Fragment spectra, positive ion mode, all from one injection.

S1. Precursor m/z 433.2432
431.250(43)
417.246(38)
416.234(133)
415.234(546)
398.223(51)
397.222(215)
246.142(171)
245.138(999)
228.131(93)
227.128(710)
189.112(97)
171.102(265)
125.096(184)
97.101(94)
Ion formula probably C21H37O9+. RT = 4.6 min.
Peak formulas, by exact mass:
- m/z 415.234 C21H35O8+
- m/z 397.222 C21H33O7+
- m/z 245.138 C12H21O5+
- m/z 227.128 C12H19O4+
- m/z 189.112 C9H17O4+
- m/z 171.102 C9H15O3+
- m/z 125.096 C8H13O+
- m/z 97.101 C7H13+

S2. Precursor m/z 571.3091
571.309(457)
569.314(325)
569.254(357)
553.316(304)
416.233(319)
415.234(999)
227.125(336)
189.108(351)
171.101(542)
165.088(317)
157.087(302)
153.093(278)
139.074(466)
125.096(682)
Unknown. RT = 5.0 min

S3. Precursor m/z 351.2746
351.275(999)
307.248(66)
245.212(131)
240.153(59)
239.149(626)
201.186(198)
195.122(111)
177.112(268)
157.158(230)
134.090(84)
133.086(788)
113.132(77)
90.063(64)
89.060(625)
C18H39O6+; most likely C18H38O6 as [M+H]+. No structure assigned. Class: Organooxygen compounds. (p = 0.98). RT = 5.5 min.
Peak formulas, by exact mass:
- m/z 351.275 C18H39O6+ precursor
- m/z 307.248 C16H35O5+
- m/z 245.212 C14H29O3+
- m/z 239.149 C10H23O6+
- m/z 201.186 C12H25O2+
- m/z 195.122 C8H19O5+
- m/z 177.112 C8H17O4+
- m/z 157.158 C10H21O+
- m/z 133.086 C6H13O3+
- m/z 113.132 C8H17+
- m/z 89.060 C4H9O2+
Possible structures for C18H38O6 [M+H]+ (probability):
- 3,6,9,12,15-Pentaoxatricosan-1-ol, CCCCCCCCOCCOCCOCCOCCOCCO, p=27%
- other, p=73%

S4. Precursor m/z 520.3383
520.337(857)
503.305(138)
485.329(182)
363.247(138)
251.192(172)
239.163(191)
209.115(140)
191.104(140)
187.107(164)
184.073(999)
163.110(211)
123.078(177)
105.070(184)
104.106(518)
Lipid: LPC 18:2 (C26H50NO7P, [M+H]+). Double-bond position and branching are not determined. RT = 6.0 min.
Peak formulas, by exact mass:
- m/z 520.337 C26H51NO7P+ precursor
- m/z 485.329 C26H48NO5P+•
- m/z 239.163 C14H23O3+
- m/z 184.073 C5H15NO4P+
- m/z 105.070 C8H9+
- m/z 104.106 C5H14NO+

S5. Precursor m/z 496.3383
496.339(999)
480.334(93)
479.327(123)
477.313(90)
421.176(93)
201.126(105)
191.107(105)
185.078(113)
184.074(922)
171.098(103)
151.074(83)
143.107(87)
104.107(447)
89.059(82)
[M+H]+ of LPC 16:0, C24H50NO7P (rule-based lipid annotation). Branching and the place of the chain on the backbone are not determined. RT = 6.2 min.
Peak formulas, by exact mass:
- m/z 496.339 C24H51NO7P+ precursor
- m/z 201.126 C14H17O+
- m/z 191.107 C12H15O2+
- m/z 184.074 C5H15NO4P+
- m/z 143.107 C8H15O2+
- m/z 104.107 C5H14NO+

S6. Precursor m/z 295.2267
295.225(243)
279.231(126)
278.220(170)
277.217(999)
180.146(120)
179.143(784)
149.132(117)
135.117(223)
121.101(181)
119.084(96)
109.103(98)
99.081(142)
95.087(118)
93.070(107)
Tentative: FA 18:3;O (C18H30O3, [M+H]+). Only the carbons, unsaturation and extra oxygens of the chain are known. Class: fatty acid. RT = 6.4 min.
Peak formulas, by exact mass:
- m/z 295.225 C18H31O3+ precursor
- m/z 277.217 C18H29O2+
- m/z 179.143 C12H19O+
- m/z 149.132 C11H17+
- m/z 135.117 C10H15+
- m/z 121.101 C9H13+
- m/z 99.081 C6H11O+
- m/z 95.087 C7H11+
- m/z 93.070 C7H9+

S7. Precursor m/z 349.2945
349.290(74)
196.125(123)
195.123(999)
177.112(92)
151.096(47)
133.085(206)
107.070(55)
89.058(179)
C19H41O5+; most likely C19H40O5 as [M+H]+. No structure assigned. Class: Organooxygen compounds. (p = 0.98). RT = 6.6 min.
Peak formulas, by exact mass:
- m/z 195.123 C8H19O5+
- m/z 151.096 C6H15O4+
- m/z 107.070 C4H11O3+
Possible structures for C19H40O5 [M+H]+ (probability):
- 2-[2-[2-(2-undecoxyethoxy)ethoxy]ethoxy]ethanol, CCCCCCCCCCCOCCOCCOCCOCCO, p=7%
- 2-[2-[2-(2-undecan-2-yloxyethoxy)ethoxy]ethoxy]ethanol, CCCCCCCCCC(C)OCCOCCOCCOCCO, p=6%
- other, p=87%

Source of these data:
Listed for the study as a whole: Homo sapiens, environmental samples
Instrument: maXis
Preparation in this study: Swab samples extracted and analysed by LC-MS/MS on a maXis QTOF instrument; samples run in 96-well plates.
Material: house wall surface
Project: Amazon skin and environmental samples
